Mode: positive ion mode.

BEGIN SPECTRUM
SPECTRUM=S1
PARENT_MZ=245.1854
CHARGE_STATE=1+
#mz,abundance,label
84.082,62,
86.097,376,C5H12N+
87.103,70,
126.076,52,
128.103,41,
131.059,23,
132.102,128,C6H14NO2+
198.137,67,
199.127,44,
201.126,32,
211.130,27,
227.095,32,
227.170,32,
229.215,14,
243.163,44,
243.226,41,
245.185,1000,C12H25N2O3+ (precursor)
END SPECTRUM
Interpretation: Ion C12H25N2O3+, likely [M+H]+ of C12H24N2O3; structure open. Likely class: Carboxylic acids and derivatives. Confidence 0.97. tR 2.2 min.

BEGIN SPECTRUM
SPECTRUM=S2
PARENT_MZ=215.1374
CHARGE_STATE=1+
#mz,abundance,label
95.086,175,C7H11+
137.097,158,C9H13O+ (loss of CH6N2O2)
154.123,1000,C9H16NO+ (loss of CH3NO2)
155.110,238,
172.132,405,C9H18NO2+ (loss of HNCO)
173.129,141,C8H17N2O2+ (loss of C2H2O)
179.102,104,
197.119,113,
198.129,117,
215.136,255,C10H19N2O3+ (precursor)
END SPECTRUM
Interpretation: Ion C10H19N2O3+, likely [M+H]+ of C10H18N2O3; structure open. Confidence 0.96. tR 2.5 min.
Structure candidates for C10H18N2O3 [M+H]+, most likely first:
  Dethiobiotin, CC1NC(=O)NC1CCCCCC(=O)O (26%)
  none of these (74%)

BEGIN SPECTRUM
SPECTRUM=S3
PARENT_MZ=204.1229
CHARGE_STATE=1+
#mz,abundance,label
89.941,67,
113.130,108,
120.082,121,C8H10N+ (loss of CH8O4)
158.116,1000,C8H16NO2+ (loss of CH2O2)
186.110,73,
204.124,356,C9H18NO4+ (precursor)
END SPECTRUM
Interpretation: Ion formula C9H18NO4+; adduct and structure open. Likely class: Carboxylic acids and derivatives. Confidence 0.99. tR 2.6 min.

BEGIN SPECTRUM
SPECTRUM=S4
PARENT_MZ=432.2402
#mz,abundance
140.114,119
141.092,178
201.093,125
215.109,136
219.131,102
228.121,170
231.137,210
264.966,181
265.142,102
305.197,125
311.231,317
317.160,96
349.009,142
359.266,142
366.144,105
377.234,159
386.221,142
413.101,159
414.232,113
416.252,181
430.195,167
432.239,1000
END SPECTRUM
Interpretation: No annotation. tR 3.8 min.

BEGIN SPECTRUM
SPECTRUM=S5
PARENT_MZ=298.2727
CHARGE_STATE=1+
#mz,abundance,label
101.077,84,
142.940,74,
173.116,25,
198.052,52,
199.091,58,
214.219,59,
217.013,81,
227.006,73,
241.193,40,
243.209,52,
256.145,61,
257.246,144,C16H33O2+ (loss of C2H3N)
260.237,83,
268.265,78,C17H34NO+ (loss of CH2O)
280.264,1000,C18H34NO+ (loss of H2O)
281.266,123,
281.305,33,
282.878,30,
284.055,34,
296.143,74,
298.274,362,C18H36NO2+ (precursor)
END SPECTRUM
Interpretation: Ion formula C18H36NO2+; adduct and structure open. Confidence 0.98. tR 4.9 min.
Structure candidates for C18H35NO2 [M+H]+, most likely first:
  3-dehydrosphingosine, CCCCCCCCCCCCCC=CC(=O)C(N)CO (7%)
  Cassine, CC(=O)CCCCCCCCCCC1CCC(O)C(C)N1 (5%)
  none of these (88%)

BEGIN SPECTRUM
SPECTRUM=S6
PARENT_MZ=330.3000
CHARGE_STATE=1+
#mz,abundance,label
97.102,23,
107.089,21,
109.100,31,
111.116,22,
183.099,21,
262.251,50,C18H32N+ (loss of CH8O3)
263.254,24,
264.266,75,C18H34N+ (loss of CH6O3)
265.268,36,
274.247,31,
276.267,55,C19H34N+ (loss of 3 H2O)
277.251,40,
278.251,22,
282.279,22,
292.259,129,
294.277,1000,C19H36NO+ (loss of 2 H2O)
294.319,29,
295.281,345,
312.290,221,C19H38NO2+ (loss of H2O)
313.295,55,
330.299,379,C19H40NO3+ (precursor)
END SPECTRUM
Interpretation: Ion C19H40NO3+, likely [M+H]+ of C19H39NO3; structure open. Confidence 0.94. tR 5.1 min.

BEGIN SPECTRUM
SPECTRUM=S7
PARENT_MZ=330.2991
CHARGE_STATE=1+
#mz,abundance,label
95.087,28,
211.207,33,
228.235,54,
249.259,27,
262.257,24,
264.268,128,C18H34N+ (loss of CH6O3)
265.271,23,
274.256,55,
276.271,35,
277.251,44,C19H33O+ (loss of 2 H2O + NH3)
278.257,25,
292.266,34,
294.278,1000,C19H36NO+ (loss of 2 H2O)
295.282,162,
312.289,367,C19H38NO2+ (loss of H2O)
313.290,50,
330.301,389,C19H40NO3+ (precursor)
END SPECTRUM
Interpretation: Ion C19H40NO3+, likely [M+H]+ of C19H39NO3; structure open. Confidence 0.96. tR 5.2 min.

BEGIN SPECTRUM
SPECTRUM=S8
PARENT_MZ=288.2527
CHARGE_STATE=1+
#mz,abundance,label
88.075,81,C4H10NO+
106.086,490,C4H12NO2+
107.089,16,
227.200,174,C14H27O2+ (loss of C2H7NO)
228.206,17,
270.244,48,C16H32NO2+ (loss of H2O)
288.253,1000,C16H34NO3+ (precursor)
END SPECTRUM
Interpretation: Ion formula C16H34NO3+; adduct and structure open. Likely class: Fatty Acyls. Confidence 1.00. tR 5.2 min.

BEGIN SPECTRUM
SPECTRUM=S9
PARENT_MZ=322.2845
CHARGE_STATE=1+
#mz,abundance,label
83.061,27,C4H7N2+
89.058,32,
95.059,143,C5H7N2+
96.062,44,
112.087,157,C5H10N3+
123.081,28,C8H11O+
133.098,21,
149.015,23,
176.088,31,
256.809,7,
260.176,23,
278.005,16,
320.306,16,
322.283,1000,C19H36N3O+ (precursor)
END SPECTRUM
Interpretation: Ion C19H36N3O+, likely [M+H]+ of C19H35N3O; structure open. Likely class: Fatty Acyls. Confidence 0.94. tR 5.3 min.
Structure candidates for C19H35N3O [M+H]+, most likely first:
  histamine-C14:0, CCCCCCCCCCCCCC(=O)NCCc1ncc[nH]1 (17%)
  none of these (83%)

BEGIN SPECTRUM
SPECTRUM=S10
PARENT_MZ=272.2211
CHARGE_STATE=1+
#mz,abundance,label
90.055,1000,C3H8NO2+
91.059,26,
183.172,40,
272.221,728,C15H30NO3+ (precursor)
END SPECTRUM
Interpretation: Ion formula C15H30NO3+; adduct and structure open. Likely class: Carboxylic acids and derivatives. Confidence 1.00. tR 5.8 min.

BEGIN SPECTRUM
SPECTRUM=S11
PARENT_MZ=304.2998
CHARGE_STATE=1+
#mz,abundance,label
91.054,76,C7H7+
92.057,42,
212.238,277,C14H30N+ (loss of C7H8)
302.192,22,
302.272,30,
304.298,1000,C21H38N+ (precursor)
END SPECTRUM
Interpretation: Ion formula C21H38N+; adduct and structure open. Likely class: Benzene and substituted derivatives. Confidence 1.00. tR 5.9 min.

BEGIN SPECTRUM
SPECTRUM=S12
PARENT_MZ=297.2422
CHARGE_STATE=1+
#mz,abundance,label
95.047,72,
95.086,121,C7H11+
97.100,80,C7H13+
99.079,71,C6H11O+
100.087,82,
113.096,115,C7H13O+
135.119,71,
137.139,80,
147.122,100,
158.189,87,
163.147,76,C12H19+
210.154,72,
227.115,70,
243.211,110,C18H27+ (loss of 3 H2O)
245.231,76,
257.253,96,
261.226,70,
277.215,78,
279.231,1000,C18H31O2+ (loss of H2O)
280.234,179,
292.139,93,
297.241,283,C18H33O3+ (precursor)
END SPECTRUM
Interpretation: Ion formula C18H33O3+; adduct and structure open. Confidence 1.00. tR 6.3 min.

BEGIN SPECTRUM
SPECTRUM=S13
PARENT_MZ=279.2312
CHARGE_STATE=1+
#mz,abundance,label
93.070,62,C7H9+
95.087,29,
107.085,81,C8H11+
121.100,61,C9H13+
131.087,26,
135.081,58,C9H11O+
149.024,134,
149.095,88,C10H13O+
153.089,108,C9H13O2+
161.132,26,C12H17+
165.164,23,C12H21+
167.107,178,C10H15O2+
179.141,25,
181.120,38,
195.137,27,C12H19O2+ (loss of C6H12)
205.086,80,
219.211,112,C16H27+ (loss of C2H4O2)
220.212,22,
243.211,124,C18H27+ (loss of 2 H2O)
261.221,154,C18H29O+ (loss of H2O)
262.226,42,
279.231,1000,C18H31O2+ (precursor)
END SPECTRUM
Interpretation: Ion formula C18H31O2+; adduct and structure open. Likely class: Fatty Acyls. Confidence 1.00. tR 6.3 min.

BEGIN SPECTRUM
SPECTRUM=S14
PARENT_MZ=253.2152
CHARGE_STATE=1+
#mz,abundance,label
83.083,151,
93.067,153,
95.084,193,
97.102,297,C7H13+
99.080,102,C6H11O+
105.071,125,C8H9+
111.117,291,C8H15+
119.084,120,
121.100,127,C9H13+
125.134,119,
133.101,205,C10H13+
137.095,98,C9H13O+
147.120,267,
151.145,116,
161.132,140,
171.137,127,C10H19O2+ (loss of C6H10)
179.140,207,
183.141,125,
217.196,708,C16H25+ (loss of 2 H2O)
235.205,1000,C16H27O+ (loss of H2O)
236.207,230,
253.216,379,C16H29O2+ (precursor)
END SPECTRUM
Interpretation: Ion formula C16H29O2+; adduct and structure open. Confidence 0.99. tR 6.8 min.

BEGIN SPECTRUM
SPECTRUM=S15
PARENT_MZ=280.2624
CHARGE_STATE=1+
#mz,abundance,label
95.084,67,
97.100,48,C7H13+
100.077,47,
109.101,59,C8H13+
121.102,58,C9H13+
128.106,42,C7H14NO+
137.131,37,C10H17+
142.124,50,
147.118,35,C11H15+
161.129,34,
163.144,32,
165.164,41,C12H21+
170.153,47,C10H20NO+
175.149,50,
179.178,43,C13H23+
184.170,48,C11H22NO+ (loss of C7H12)
221.224,28,C16H29+ (loss of C2H5NO)
245.224,292,C18H29+ (loss of H2O + NH3)
246.226,62,
263.235,519,C18H31O+ (loss of NH3)
264.240,106,
280.262,1000,C18H34NO+ (precursor)
END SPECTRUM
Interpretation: Ion formula C18H34NO+; adduct and structure open. Confidence 1.00. tR 6.8 min.

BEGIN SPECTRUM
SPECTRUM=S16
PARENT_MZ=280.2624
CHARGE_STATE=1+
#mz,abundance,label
95.085,64,C7H11+
97.102,36,C7H13+
100.076,43,C5H10NO+
109.102,32,
123.117,32,C9H15+
128.107,24,C7H14NO+
135.116,28,C10H15+
142.122,29,C8H16NO+
149.130,24,
151.149,29,C11H19+
163.146,23,C12H19+
165.163,29,C12H21+
170.154,43,C10H20NO+
179.179,45,C13H23+
184.167,25,
198.184,39,C12H24NO+ (loss of C6H10)
241.210,22,
245.225,252,C18H29+ (loss of H2O + NH3)
246.231,51,
263.236,441,C18H31O+ (loss of NH3)
264.238,88,
280.262,1000,C18H34NO+ (precursor)
END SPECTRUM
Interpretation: Ion formula C18H34NO+; adduct and structure open. Confidence 1.00. tR 6.8 min.

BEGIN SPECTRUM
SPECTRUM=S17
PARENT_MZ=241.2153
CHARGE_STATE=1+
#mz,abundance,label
95.085,70,C7H11+
97.101,113,C7H13+
109.101,72,C8H13+
111.117,65,C8H15+
115.079,73,
125.093,45,
127.155,76,
129.090,144,C7H13O2+
135.115,47,
139.109,81,
139.150,85,
149.128,76,
153.127,128,C10H17O+ (loss of C5H12O)
167.140,159,
171.135,106,
181.192,54,
185.155,112,
205.194,630,C15H25+ (loss of 2 H2O)
206.196,104,
223.205,1000,C15H27O+ (loss of H2O)
224.206,167,
241.216,679,C15H29O2+ (precursor)
END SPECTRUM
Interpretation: Ion C15H29O2+, likely [M+H]+ of C15H28O2; structure open. Confidence 0.92. tR 6.9 min.

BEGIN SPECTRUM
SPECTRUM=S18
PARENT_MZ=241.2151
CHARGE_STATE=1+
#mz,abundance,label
85.101,59,C6H13+
95.086,175,C7H11+
97.099,67,
109.099,81,
115.074,65,
125.097,95,C8H13O+
135.115,127,
139.111,135,C9H15O+
143.105,76,
149.135,149,
153.126,129,
157.122,79,C9H17O2+ (loss of C6H12)
163.151,98,
171.138,117,C10H19O2+ (loss of C5H10)
181.163,59,
181.195,62,C13H25+ (loss of C2H4O2)
185.153,110,C11H21O2+ (loss of C4H8)
205.195,704,C15H25+ (loss of 2 H2O)
206.199,67,
223.205,1000,C15H27O+ (loss of H2O)
224.209,193,
241.216,536,C15H29O2+ (precursor)
END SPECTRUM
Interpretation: Ion C15H29O2+, likely [M+H]+ of C15H28O2; structure open. Confidence 0.93. tR 6.9 min.

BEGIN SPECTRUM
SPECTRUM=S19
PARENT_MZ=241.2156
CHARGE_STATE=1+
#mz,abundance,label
95.086,73,C7H11+
111.080,62,C7H11O+
115.076,69,C6H11O2+
121.101,57,C9H13+
123.117,77,C9H15+
125.094,88,
129.090,95,C7H13O2+
135.117,103,
139.110,129,C9H15O+
143.105,82,
149.132,118,
153.125,92,
157.122,89,C9H17O2+ (loss of C6H12)
167.142,156,C11H19O+ (loss of C4H10O)
171.137,120,C10H19O2+ (loss of C5H10)
185.154,71,C11H21O2+ (loss of C4H8)
199.166,62,
205.193,640,C15H25+ (loss of 2 H2O)
206.198,88,
223.205,1000,C15H27O+ (loss of H2O)
224.208,131,
241.216,585,C15H29O2+ (precursor)
END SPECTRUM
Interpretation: Ion C15H29O2+, likely [M+H]+ of C15H28O2; structure open. Confidence 0.94. tR 6.9 min.

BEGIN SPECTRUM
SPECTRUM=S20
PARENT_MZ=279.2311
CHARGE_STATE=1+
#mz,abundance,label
83.086,208,C6H11+
93.070,201,C7H9+
95.086,272,C7H11+
96.088,81,
97.103,76,
106.073,82,
109.100,115,C8H13+
111.116,76,C8H15+
123.116,161,C9H15+
128.110,93,
133.104,82,
165.131,101,
165.168,73,
167.106,174,C10H15O2+
179.141,130,
193.155,85,
195.132,112,
196.140,98,
219.209,196,C16H27+ (loss of C2H4O2)
243.210,422,C18H27+ (loss of 2 H2O)
261.221,429,C18H29O+ (loss of H2O)
279.230,1000,C18H31O2+ (precursor)
END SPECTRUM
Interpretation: Ion formula C18H31O2+; adduct and structure open. Confidence 1.00. tR 7.1 min.

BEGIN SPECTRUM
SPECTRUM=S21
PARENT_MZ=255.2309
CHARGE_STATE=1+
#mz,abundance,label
97.101,74,C7H13+
109.101,64,C8H13+
111.080,84,C7H11O+
125.095,75,C8H13O+
129.091,56,C7H13O2+
135.116,70,C10H15+
139.112,95,C9H15O+
143.105,63,C8H15O2+
149.133,93,
153.126,77,C10H17O+
157.123,63,C9H17O2+ (loss of C7H14)
163.147,121,
167.142,110,C11H19O+ (loss of C5H12O)
171.137,103,C10H19O2+ (loss of C6H12)
181.158,89,C12H21O+ (loss of C4H10O)
185.152,102,
195.175,58,C13H23O+ (loss of C3H8O)
219.210,507,C16H27+ (loss of 2 H2O)
220.214,120,
237.220,1000,C16H29O+ (loss of H2O)
238.224,146,
255.231,546,C16H31O2+ (precursor)
END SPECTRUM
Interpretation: Ion formula C16H31O2+; adduct and structure open. Confidence 1.00. tR 7.2 min.

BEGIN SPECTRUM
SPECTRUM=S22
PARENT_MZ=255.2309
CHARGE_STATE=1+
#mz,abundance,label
95.085,113,C7H11+
97.100,93,C7H13+
109.101,73,C8H13+
115.075,127,C6H11O2+
121.100,142,C9H13+
125.095,82,C8H13O+
129.089,75,
135.116,96,C10H15+
139.110,130,C9H15O+
149.130,103,
153.127,85,C10H17O+
157.120,92,
163.147,146,
167.141,165,
171.135,97,
181.159,80,C12H21O+ (loss of C4H10O)
185.155,101,C11H21O2+ (loss of C5H10)
219.209,590,C16H27+ (loss of 2 H2O)
220.212,104,
237.219,1000,C16H29O+ (loss of H2O)
238.222,128,
255.230,503,C16H31O2+ (precursor)
END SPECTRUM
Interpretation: Ion formula C16H31O2+; adduct and structure open. Confidence 1.00. tR 7.2 min.

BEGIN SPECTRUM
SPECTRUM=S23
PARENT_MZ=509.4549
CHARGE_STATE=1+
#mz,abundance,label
95.085,30,
97.065,29,
115.076,21,
121.100,32,
125.095,37,
129.090,24,
149.134,24,
153.126,24,
157.124,56,
163.147,30,
167.144,54,
171.176,22,
185.152,47,C11H21O2+
195.173,29,
199.171,32,
213.187,26,
219.209,153,C16H27+
220.213,42,
237.221,617,C16H29O+
238.223,78,
255.231,1000,C16H31O2+
256.235,219,
END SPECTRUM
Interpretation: Ion formula C32H61O4+; adduct and structure open. Confidence 1.00. tR 7.2 min.

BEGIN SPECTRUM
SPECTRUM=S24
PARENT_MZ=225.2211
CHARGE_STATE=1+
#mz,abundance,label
81.071,93,C6H9+
83.086,110,C6H11+
85.102,78,C6H13+
93.071,57,
95.085,1000,C7H11+
96.091,117,
97.102,135,C7H13+
97.968,40,
99.115,42,
109.102,394,
111.117,41,C8H15+
113.129,45,
123.117,133,C9H15+
125.132,129,C9H17+
137.132,56,C10H17+ (loss of C5H12O)
165.121,48,
165.161,75,
189.952,60,
200.969,80,
201.968,43,
207.202,53,
225.220,249,C15H29O+ (precursor)
END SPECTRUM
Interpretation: Ion formula C15H29O+; adduct and structure open. Confidence 1.00. tR 7.3 min.

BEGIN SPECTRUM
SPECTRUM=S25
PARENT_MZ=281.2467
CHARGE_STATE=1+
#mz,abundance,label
95.085,80,C7H11+
97.065,74,C6H9O+
97.102,322,C7H13+
109.101,163,C8H13+
111.117,296,C8H15+
125.132,188,C9H17+
135.117,113,C10H15+
139.146,116,
161.132,89,
163.145,92,
165.129,73,
179.143,137,C12H19O+
181.160,88,C12H21O+
193.156,113,
207.176,97,
221.225,89,C16H29+ (loss of C2H4O2)
245.226,393,C18H29+ (loss of 2 H2O)
247.241,79,
263.236,1000,C18H31O+ (loss of H2O)
264.241,106,
265.249,202,
281.246,275,C18H33O2+ (precursor)
END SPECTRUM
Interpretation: Ion formula C18H33O2+; adduct and structure open. Likely class: Fatty Acyls. Confidence 1.00. tR 7.4 min.

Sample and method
Sample origin: Homo sapiens
Mass spectrometer: maXis
Preparation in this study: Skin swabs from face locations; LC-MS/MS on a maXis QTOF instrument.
Material: facial skin swab
Treatment: Colgate facial cleanser
Time: day 14, 84 hours after use
Data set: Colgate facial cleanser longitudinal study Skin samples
Tags: Facial cleanser, skin, temporal
MassIVE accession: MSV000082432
